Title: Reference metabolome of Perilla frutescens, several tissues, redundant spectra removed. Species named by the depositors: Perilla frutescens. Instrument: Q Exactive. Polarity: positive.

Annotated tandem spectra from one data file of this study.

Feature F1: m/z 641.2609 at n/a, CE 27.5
609.2347:999[C34H33N4O7+ (CH4O lost)] 458.1714:529[C26H24N3O5+ (C9H13NO3 lost)] 399.1579:293[C24H21N3O3+•] 398.1503:246[C24H20N3O3+] 323.1029:309[C18H15N2O4+] 287.1387:303 271.1078:247[C15H15N2O3+] 269.1288:266[C16H17N2O2+] 204.0659:367[C11H10NO3+] 172.0396:241[C10H6NO2+]
Annotation: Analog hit: Ep-PxB-6 | C=CC1=C(C)C(=Cc2[nH]c(C3c4[nH]c(Cc5[nH]c(C=O)c(C)c5CCO)c(C)c4C(=O)C3C(=O)OC)c(CCC(=O)O)c2C)NC1=O | [M+H]+ | delta -2.0157 | -H2. Ion C35H37N4O8+, neutral C35H36N4O8. Probably two fewer hydrogens (one more ring or double bond); the site is not known. The scaffold is a hypothesis.

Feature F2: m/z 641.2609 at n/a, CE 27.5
641.2606:999[precursor] 623.2503:312[C35H35N4O7+ (H2O lost)] 609.2343:357[C34H33N4O7+ (CH4O lost)] 488.1821:353[C27H26N3O6+ (C8H11NO2 lost)] 476.1817:502[C26H26N3O6+ (C9H11NO2 lost)] 456.1557:896[C26H22N3O5+ (C9H15NO3 lost)] 438.1451:408[C26H20N3O4+] 249.1026:285[C16H13N2O+] 166.0865:267[C9H12NO2+] 138.0915:232[C8H12NO+]
Annotation: Neutral formula C35H36N4O8 ([M+H]+); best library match Cj-PrB, SMILES C1(CCC(=O)O)=C(C)C(C=C2NC(=O)C(C=C)=C2C)=NC1=C1c2[nH]c(Cc3[nH]c(C=O)c(C)c3CCO)c(C)c2C(=O)C1C(=O)OC.

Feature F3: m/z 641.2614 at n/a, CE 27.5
641.2621:657[precursor] 609.2352:999[C34H33N4O7+ (CH4O lost)] 325.1181:284[C18H17N2O4+] 323.1029:325[C18H15N2O4+] 285.1235:422[C16H17N2O3+] 271.1079:300[C15H15N2O3+] 269.1289:303[C16H17N2O2+] 204.0657:774[C11H10NO3+] 172.0395:464[C10H6NO2+] 136.0760:319[C8H10NO+]
Annotation: C35H37N4O8+; most likely C35H36N4O8 as [M+H]+. No structure assigned. Likely class: Tetrapyrroles and derivatives. Confidence 0.96.
Structure candidates for C35H36N4O8 [M+H]+, most likely first: C=CC1=C(C)C(C=c2[nH]c(=C3c4[nH]c(Cc5[nH]c(C=O)c(C)c5CCO)c(C)c4C(=O)C3C(=O)OC)c(CCC(=O)O)c2C)=NC1=O 12%; C=CC1=C(C)C(=Cc2[nH]c(C3c4[nH]c(Cc5[nH]c(C=O)c(C=O)c5CC)c(C)c4C(=O)C3C(=O)OC)c(CCC(=O)O)c2C)NC1=O (in silico) 9%; other 79%

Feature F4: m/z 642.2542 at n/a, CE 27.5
353.1020:331[C20H17O6+] 339.0865:999[C19H15O6+] 287.0913:698[C16H15O5+] 286.0834:279[C16H14O5+•] 249.0913:289[C17H13O2+] 227.0703:325[C14H11O3+] 193.0862:492[C11H13O3+] 167.0706:256[C9H11O3+] 163.0393:281[C9H7O3+] 161.0599:448[C10H9O2+]
Annotation: C33H40NO12+; most likely C33H36O12 as [M+NH4]+. No structure assigned. Confidence 0.94.

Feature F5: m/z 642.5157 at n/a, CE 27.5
177.1123:235[C8H17O4+] 133.0862:564[C6H13O3+] 117.0916:68[C6H13O2+] 89.0604:999[C4H9O2+] 87.0447:85[C4H7O2+] 85.1019:200[C6H13+] 73.0657:82[C4H9O+] 71.0864:291[C5H11+] 69.0707:69[C5H9+] 57.0708:309[C4H9+]
Annotation: C33H72NO10+; most likely C33H68O10 as [M+NH4]+. No structure assigned. Likely class: Organooxygen compounds. Confidence 0.96.
Structure candidates for C33H68O10 [M+NH4]+, most likely first: CCCCCCCCCCCCCCCOCCOCCOCCOCCOCCOCCOCCOCCOCCO 30%; other 70%

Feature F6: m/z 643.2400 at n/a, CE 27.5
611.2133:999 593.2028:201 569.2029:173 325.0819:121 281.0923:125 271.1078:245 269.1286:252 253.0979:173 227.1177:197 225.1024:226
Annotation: No annotation.

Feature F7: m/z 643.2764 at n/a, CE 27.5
611.2503:999[C34H35N4O7+ (CH4O lost)] 458.1712:545[C26H24N3O5+ (C9H15NO3 lost)] 416.1605:216[C24H22N3O4+] 399.1582:303[C24H21N3O3+•] 398.1501:210[C24H20N3O3+] 325.1181:275[C18H17N2O4+] 269.1285:225[C16H17N2O2+] 204.0657:559[C11H10NO3+] 172.0394:295[C10H6NO2+] 147.0442:249
Annotation: [M+H]+ of C35H38N4O8. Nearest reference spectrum Ep-PxB-6, C1(C(=O)OC)C(=O)c2c([nH]c(Cc3[nH]c(C=O)c(C)c3CCO)c2C)C1c1[nH]c(C=C2NC(=O)C(C=C)=C2C)c(C)c1CCC(=O)O; the fit is partial, so an isomer is as likely.

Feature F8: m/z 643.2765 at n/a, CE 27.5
611.2501:999[C34H35N4O7+ (CH4O lost)] 458.1711:641[C26H24N3O5+ (C9H15NO3 lost)] 446.1709:264[C25H24N3O5+ (C10H15NO3 lost)] 399.1580:331[C24H21N3O3+•] 325.1182:302[C18H17N2O4+] 287.1392:230[C16H19N2O3+] 269.1287:253[C16H17N2O2+] 204.0658:603[C11H10NO3+] 190.0500:258[C10H8NO3+] 172.0395:333[C10H6NO2+]
Annotation: C35H38N4O8, [M+H]+: Ep-PxB-6 or an isomer (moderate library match). O=Cc1[nH]c(Cc2[nH]c3c(c2C)C(=O)C(C(=O)OC)C3c2[nH]c(C=C3NC(=O)C(C=C)=C3C)c(C)c2CCC(=O)O)c(CCO)c1C

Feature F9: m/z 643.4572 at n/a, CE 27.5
147.1170:497[C11H15+] 133.1014:467[C10H13+] 119.0859:598[C9H11+] 105.0704:729[C8H9+] 95.0861:518[C7H11+] 93.0705:675[C7H9+] 91.0548:732[C7H7+] 81.0706:999[C6H9+] 79.0550:601[C6H7+] 67.0551:763[C5H7+]
Annotation: Composition C39H63O7+; not identified further. Confidence 0.97.

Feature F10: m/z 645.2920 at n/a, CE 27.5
523.2316:999[C28H33N3O7+•] 492.2129:742[C27H30N3O6+ (C8H11NO2 lost)] 491.2056:306[C27H29N3O6+•] 327.1341:375[C18H19N2O4+] 285.1237:430[C16H17N2O3+] 265.0975:285[C16H13N2O2+] 225.1024:303[C14H13N2O+] 166.0865:349[C9H12NO2+] 138.0915:296[C8H12NO+] 110.0969:280[C7H12N+]
Annotation: C35H41N4O8+; most likely C35H40N4O8 as [M+H]+. No structure assigned. Likely class: Tetrapyrroles and derivatives. Confidence 0.95.
Structure candidates for C35H40N4O8 [M+H]+, most likely first: C=CC1=C(C)C(CC2=NC(=C3c4[nH]c(Cc5[nH]c(C=O)c(C)c5CCO)c(C)c4C(=O)C3C(=O)OC)C(CCC(=O)O)C2C)NC1=O 30%; other 70%

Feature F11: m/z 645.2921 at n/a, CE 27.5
613.2659:929[C34H37N4O7+ (CH4O lost)] 490.1975:999[C27H28N3O6+ (C8H13NO2 lost)] 450.2022:498[C25H28N3O5+ (C10H13NO3 lost)] 448.1868:587[C25H26N3O5+ (C10H15NO3 lost)] 337.1183:886[C19H17N2O4+] 297.1234:790[C17H17N2O3+] 285.1235:646[C16H17N2O3+] 279.1128:506[C17H15N2O2+] 204.0654:445[C11H10NO3+] 166.0865:569[C9H12NO2+]
Annotation: C35H41N4O8+; most likely C35H40N4O8 as [M+H]+. No structure assigned. Likely class: Tetrapyrroles and derivatives. Confidence 0.99.
Structure candidates for C35H40N4O8 [M+H]+, most likely first: C=CC1=C(C)C(Cc2[nH]c(C3c4[nH]c(Cc5[nH]c(C=O)c(C)c5CCO)c(C)c4C(=O)C3C(=O)OC)c(CCC(=O)O)c2C)NC1=O 43%; other 57%

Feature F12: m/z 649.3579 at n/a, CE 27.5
281.1750:562[C16H25O4+] 171.1171:460[C13H15+] 147.1170:400[C11H15+] 105.0704:637[C8H9+] 93.0705:862[C7H9+] 91.0549:894[C7H7+] 81.0706:627[C6H9+] 81.0343:409[C5H5O+] 79.0550:999[C6H7+] 67.0551:699[C5H7+]
Annotation: Composition C35H53O11+; not identified further. Confidence 0.94.

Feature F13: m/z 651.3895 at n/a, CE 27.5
435.3265:345[C30H43O2+] 201.1640:263[C15H21+] 189.1640:211[C14H21+] 163.0392:999[C9H7O3+] 145.1013:227[C11H13+] 121.1015:228[C9H13+] 119.0859:415[C9H11+] 107.0860:268[C8H11+] 105.0703:233[C8H9+] 95.0861:319[C7H11+]
Annotation: C39H55O8+; most likely C39H54O8 as [M+H]+. No structure assigned. Likely class: Prenol lipids. Confidence 0.96.

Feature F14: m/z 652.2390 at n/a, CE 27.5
321.0972:29 314.1388:424[C18H20NO4+] 177.0548:999[C10H9O3+] 149.0599:64[C9H9O2+] 145.0286:524[C9H5O2+] 121.0652:214[C8H9O+] 117.0339:191[C8H5O+] 93.0705:46[C7H9+] 91.0549:31 89.0393:56[C7H5+]
Annotation: Composition C34H38NO12+; not identified further. Likely class: Cinnamic acids and derivatives. Confidence 0.99.

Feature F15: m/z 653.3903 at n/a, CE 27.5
473.3266:389[C29H45O5+ (C6H12O6 lost)] 455.3160:999[C29H43O4+ (C6H14O7 lost)] 437.3059:317 419.2943:216 145.1011:205[C11H13+] 119.0860:313[C9H11+] 109.1017:480[C8H13+] 107.0860:228[C8H11+] 95.0862:426[C7H11+] 81.0707:227[C6H9+]
Annotation: Composition C35H57O11+; not identified further. Confidence 0.99.

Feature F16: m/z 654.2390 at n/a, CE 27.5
235.0966:530[C13H15O4+] 217.0859:430[C13H13O3+] 205.0860:891[C12H13O3+] 187.0755:478[C12H11O2+] 175.0755:999[C11H11O2+] 173.0599:458[C11H9O2+] 167.0705:394[C9H11O3+] 137.0598:895[C8H9O2+] 127.0392:423[C6H7O3+] 85.0291:555[C4H5O2+]
Annotation: C30H40NO15+; most likely C30H36O15 as [M+NH4]+. No structure assigned. Likely class: Lignan glycosides. Confidence 1.00.

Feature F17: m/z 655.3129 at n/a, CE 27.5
655.3130:999[precursor] 609.2717:130[C35H37N4O6+ (C2H6O lost)] 595.2923:97[C35H39N4O5+ (C2H4O2 lost)] 549.2502:201[C33H33N4O4+ (C4H10O3 lost)] 521.2569:118[C32H33N4O3+ (C5H10O4 lost)] 463.2129:49 435.2194:98[C28H27N4O+] 434.2126:45[C30H28NO2+] 433.2060:44[C30H27NO2+•] 407.2246:46[C27H27N4+]
Annotation: C37H43N4O7+; most likely C37H42N4O7 as [M+H]+. No structure assigned. Likely class: Tetrapyrroles and derivatives. Confidence 0.93.

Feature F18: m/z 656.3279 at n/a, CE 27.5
251.1279:558[C14H19O4+] 233.1173:725[C14H17O3+] 215.1068:744[C14H15O2+] 187.1120:602[C13H15O+] 173.0964:655[C12H13O+] 145.1012:999[C11H13+] 143.0704:579[C7H11O3+] 125.0600:793[C7H9O2+] 105.0704:575[C8H9+] 83.0499:717[C5H7O+]
Annotation: C32H50NO13+; most likely C32H46O13 as [M+NH4]+. No structure assigned. Confidence 0.99.

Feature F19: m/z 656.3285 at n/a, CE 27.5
251.1282:627[C14H19O4+] 233.1174:858[C14H17O3+] 215.1069:789[C14H15O2+] 187.1121:696[C13H15O+] 173.0964:844[C12H13O+] 145.1014:999[C11H13+] 143.0705:655[C7H11O3+] 125.0600:980[C7H9O2+] 105.0704:661[C8H9+] 83.0499:695[C5H7O+]
Annotation: C32H50NO13+; most likely C32H46O13 as [M+NH4]+. No structure assigned. Confidence 0.99.

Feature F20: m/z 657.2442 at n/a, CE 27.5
486.1550:447[C28H24NO7+ (C8H13NO3 lost)] 458.1602:213[C27H24NO6+ (C9H13NO4 lost)] 362.1028:67[C21H16NO5+] 323.0914:999[C19H15O5+] 291.0659:67[C18H11O4+] 280.0729:107[C17H12O4+•] 263.0705:263[C17H11O3+] 235.0755:204[C16H11O2+] 201.0538:450 162.0551:67[C9H8NO2+]
Annotation: C36H37N2O10+; most likely C36H36N2O10 as [M+H]+. No structure assigned. Confidence 0.98.
Structure candidates for C36H36N2O10 [M+H]+, most likely first: COc1cc(C2c3cc(O)c(OC)cc3C=C(C(=O)NCC(O)c3ccc(O)cc3)C2C(=O)NCC(O)c2ccc(O)cc2)ccc1O (in silico) 9%; COc1cc(C2Oc3c(OC)cc(C=CC(=O)NCC(O)c4ccc(O)cc4)cc3C2C(=O)NCC(O)c2ccc(O)cc2)ccc1O (in silico) 4%; other 87%

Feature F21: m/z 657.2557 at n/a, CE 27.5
625.2293:999[C34H33N4O8+ (CH4O lost)] 458.1707:279[C23H26N2O8+•] 398.1499:192[C24H20N3O3+] 339.0988:213[C18H15N2O5+] 269.1290:271[C16H17N2O2+] 227.1180:230[C14H15N2O+] 204.0658:246[C11H10NO3+] 190.0505:160[C10H8NO3+] 172.0394:174[C10H6NO2+] 152.0707:230[C8H10NO2+]
Annotation: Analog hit: Ep-PxB-6 | C=CC1=C(C)C(=Cc2[nH]c(C3c4[nH]c(Cc5[nH]c(C=O)c(C)c5CCO)c(C)c4C(=O)C3C(=O)OC)c(CCC(=O)O)c2C)NC1=O | [M+H]+ | delta +13.9793 | +O -H2. So [M+H]+ of C35H36N4O9. The scaffold is a hypothesis.

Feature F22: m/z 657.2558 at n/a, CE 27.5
625.2296:999[C34H33N4O8+ (CH4O lost)] 583.2191:158[C32H31N4O7+ (C3H6O2 lost)] 458.1713:227[C26H24N3O5+ (C9H13NO4 lost)] 416.1611:192[C24H22N3O4+] 398.1506:146[C24H20N3O3+] 271.1080:163[C15H15N2O3+] 269.1287:219[C16H17N2O2+] 227.1181:148[C14H15N2O+] 204.0658:199[C11H10NO3+] 152.0708:185[C8H10NO2+]
Annotation: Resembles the [M+H]+ spectrum of Ep-PxB-6 (C=CC1=C(C)C(=Cc2[nH]c(C3c4[nH]c(Cc5[nH]c(C=O)c(C)c5CCO)c(C)c4C(=O)C3C(=O)OC)c(CCC(=O)O)c2C)NC1=O, m/z 643.2762); the precursor differs by +O -H2. Formula C35H36N4O9, [M+H]+. Suggests CH2 oxidized to a carbonyl. The formula is firmer than the structure.

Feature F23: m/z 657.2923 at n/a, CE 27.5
625.2661:999[C35H37N4O7+ (CH4O lost)] 613.3027:767[C35H41N4O6+ (CO2 lost)] 597.2717:556[C34H37N4O6+ (C2H4O2 lost)] 581.2757:283[C34H37N4O5+ (C2H4O3 lost)] 537.2528:216[C34H35NO5+•] 511.2747:160 509.2571:139 508.2481:166 495.2375:186 423.2189:247
Annotation: C36H41N4O8+; most likely C36H40N4O8 as [M+H]+. No structure assigned. Likely class: Tetrapyrroles and derivatives. Confidence 0.90.

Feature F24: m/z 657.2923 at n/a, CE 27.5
625.2657:999[C35H37N4O7+ (CH4O lost)] 613.3026:742[C35H41N4O6+ (CO2 lost)] 597.2714:586[C34H37N4O6+ (C2H4O2 lost)] 581.2766:251[C34H37N4O5+ (C2H4O3 lost)] 537.2507:205 511.2737:127[C33H37NO4+•] 509.2578:129[C33H35NO4+•] 508.2485:178[C33H34NO4+ (C3H7N3O4 lost)] 495.2374:161 423.2190:223[C27H27N4O+]
Annotation: C36H41N4O8+; most likely C36H40N4O8 as [M+H]+. No structure assigned. Likely class: Tetrapyrroles and derivatives. Confidence 0.90.

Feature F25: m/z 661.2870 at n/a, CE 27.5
611.2507:339[C34H35N4O7+ (CH6O2 lost)] 506.1925:999[C27H28N3O7+ (C8H13NO2 lost)] 341.1138:212[C18H17N2O5+] 325.1183:219[C18H17N2O4+] 265.0975:213[C16H13N2O2+] 204.0658:355[C11H10NO3+] 172.0393:397[C10H6NO2+] 166.0864:687[C9H12NO2+] 138.0915:426[C8H12NO+] 110.0968:337[C7H12N+]
Annotation: C35H41N4O9+; most likely C35H40N4O9 as [M+H]+. No structure assigned. Likely class: Tetrapyrroles and derivatives. Confidence 0.98.

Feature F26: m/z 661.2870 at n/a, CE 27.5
611.2503:259[C34H35N4O7+ (CH6O2 lost)] 506.1925:999[C27H28N3O7+ (C8H13NO2 lost)] 357.1449:242[C19H21N2O5+] 341.1134:231[C18H17N2O5+] 325.1187:244[C18H17N2O4+] 204.0659:724[C11H10NO3+] 172.0396:595[C10H6NO2+] 166.0866:657[C9H12NO2+] 138.0915:477[C8H12NO+] 110.0969:298[C7H12N+]
Annotation: C35H41N4O9+; most likely C35H40N4O9 as [M+H]+. No structure assigned. Likely class: Tetrapyrroles and derivatives. Confidence 0.99.

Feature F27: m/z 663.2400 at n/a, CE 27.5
325.1396:821[C15H21N2O6+] 307.1290:267[C15H19N2O5+] 191.0817:961[C10H11N2O2+] 177.0548:999[C10H9O3+] 173.0713:89[C10H9N2O+] 145.0286:527[C9H5O2+] 117.0339:208[C8H5O+] 89.0392:78[C7H5+] 81.0342:148[C5H5O+] 69.0343:97[C4H5O+]
Annotation: Composition C31H39N2O14+; not identified further. Confidence 0.96.

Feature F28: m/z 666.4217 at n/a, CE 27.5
469.3319:578[C30H45O4+ (C6H15NO6 lost)] 451.3213:999 205.1590:859[C14H21O+] 201.1640:628[C15H21+] 199.1485:665[C15H19+] 187.1483:792[C14H19+] 145.1013:760[C11H13+] 121.1015:519[C9H13+] 119.0860:803[C9H11+] 107.0860:539[C8H11+]
Annotation: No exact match. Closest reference: Arjunglucoside II, CC1(C)CCC2(C(=O)OC3OC(CO)C(O)C(O)C3O)CCC3(C)C(=CCC4C5(C)CC(O)C(O)C(C)(CO)C5CCC43C)C2C1 ([M+NH4]+ 668.4368), shifted by -2.0157 (-H2). That gives C36H56O10 ([M+NH4]+). The formula is firmer than the structure.

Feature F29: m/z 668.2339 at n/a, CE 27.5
339.1072:18 321.0974:32 312.1233:188[C18H18NO4+] 178.0581:15 177.0548:999[C10H9O3+] 149.0599:62[C9H9O2+] 145.0651:24 145.0286:504[C9H5O2+] 117.0339:178[C8H5O+] 89.0392:56[C7H5+]
Annotation: Composition C34H38NO13+; not identified further. Confidence 0.98.

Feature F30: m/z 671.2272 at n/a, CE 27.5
654.2204:40 653.2167:999[C30H35F2N2O12+ (H2O lost)] 621.1904:142[C29H31F2N2O11+ (CH6O2 lost)] 593.1956:554[C28H31F2N2O10+ (C2H6O3 lost)] 565.2013:59[C27H31F2N2O9+ (C3H6O4 lost)] 533.1736:44 519.1568:39 507.1579:44 478.1550:50 427.1912:41[C28H27O4+]
Annotation: Formula C30H36F2N2O13 ([M+H]+), rings plus double bonds: 13. No structure assigned.

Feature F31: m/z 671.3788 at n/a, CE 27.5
423.3257:409[C29H43O2+] 405.3150:356[C29H41O+] 231.0501:352[C9H11O7+] 127.0392:999[C6H7O3+] 109.0289:415[C6H5O2+] 99.0446:162[C5H7O2+] 87.0083:163[C3H3O3+] 85.0291:371[C4H5O2+] 81.0342:478[C5H5O+] 69.0343:451[C4H5O+]
Annotation: Composition C38H55O10+; not identified further. Confidence 0.98.

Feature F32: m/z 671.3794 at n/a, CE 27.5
423.3261:610[C29H43O2+] 405.3155:496[C29H41O+] 231.0500:460[C9H11O7+] 203.1433:612[C14H19O+] 127.0393:999[C6H7O3+] 119.0860:407[C9H11+] 109.0289:485[C6H5O2+] 85.0291:468[C4H5O2+] 81.0342:532[C5H5O+] 69.0344:561[C4H5O+]
Annotation: Composition C38H55O10+; not identified further. Confidence 0.98.

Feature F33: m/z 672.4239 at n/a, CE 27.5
672.4246:32[precursor] 184.0735:999[C5H15NO4P+] 125.0001:204[C2H6O4P+] 104.1075:22 98.9847:36 86.0971:315[C5H12N+] 71.0738:36 60.0817:64[C3H10N+]
Annotation: Composition C35H63NO9P+; not identified further. Likely class: Glycerophospholipids. Confidence 0.96.

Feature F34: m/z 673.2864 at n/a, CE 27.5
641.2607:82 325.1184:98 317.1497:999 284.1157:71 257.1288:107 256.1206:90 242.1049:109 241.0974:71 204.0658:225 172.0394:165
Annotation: No annotation.

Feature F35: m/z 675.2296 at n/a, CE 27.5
657.2193:202[C33H28F3N8O4+ (H2O lost)] 588.2221:999[C32H29F3N5O3+ (CHN3O2 lost)] 572.2220:369[C30H28F2N7O3+ (C3H2FNO2 lost)] 571.2191:573 544.2324:306 540.1958:201 429.1928:514[C25H25N4O3+] 414.1691:254 400.1536:608 399.1458:245[C23H19N4O3+]
Annotation: C33H30F3N8O5+ fits the precursor and fragments; [M+H]+ of C33H29F3N8O5. Structure not assigned.

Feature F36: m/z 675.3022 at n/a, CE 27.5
611.2505:632[C34H35N4O7+ (C2H8O2 lost)] 552.2358:459[C29H34N3O8+ (C7H9NO lost)] 521.2173:276[C30H33O8+ (C6H10N4O lost)] 520.2079:999[C28H30N3O7+ (C8H13NO2 lost)] 480.2137:276[C26H30N3O6+ (C10H13NO3 lost)] 367.1311:262 339.1344:412[C19H19N2O4+] 325.1210:213[C21H15N3O+•] 315.1352:224[C17H19N2O4+] 166.0869:253[C9H12NO2+]
Annotation: C36H43N4O9+; most likely C36H42N4O9 as [M+H]+. No structure assigned. Likely class: Tetrapyrroles and derivatives. Confidence 0.99.

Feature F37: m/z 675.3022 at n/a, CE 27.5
552.2347:999[C29H34N3O8+ (C7H9NO lost)] 520.1747:115[C29H28O9+•] 367.1282:110[C17H21NO8+•] 355.1299:76[C19H19N2O5+] 339.1341:248[C19H19N2O4+] 265.0972:72[C16H13N2O2+] 204.0657:168[C11H10NO3+] 172.0394:90[C10H6NO2+] 166.0862:88[C9H12NO2+] 152.0706:117[C8H10NO2+]
Annotation: C36H43N4O9+; most likely C36H42N4O9 as [M+H]+. No structure assigned. Likely class: Tetrapyrroles and derivatives. Confidence 0.95.

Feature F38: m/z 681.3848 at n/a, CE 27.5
483.3109:999[C30H43O5+ (C6H14O7 lost)] 465.3000:460 263.1281:853[C15H19O4+] 217.1226:464[C14H17O2+] 173.1327:386[C13H17+] 171.1169:346[C13H15+] 145.1013:363[C11H13+] 119.0859:364[C9H11+] 107.0860:372[C8H11+] 105.0703:367[C8H9+]
Annotation: C36H57O12+; most likely C36H56O12 as [M+H]+. No structure assigned. Confidence 0.91.
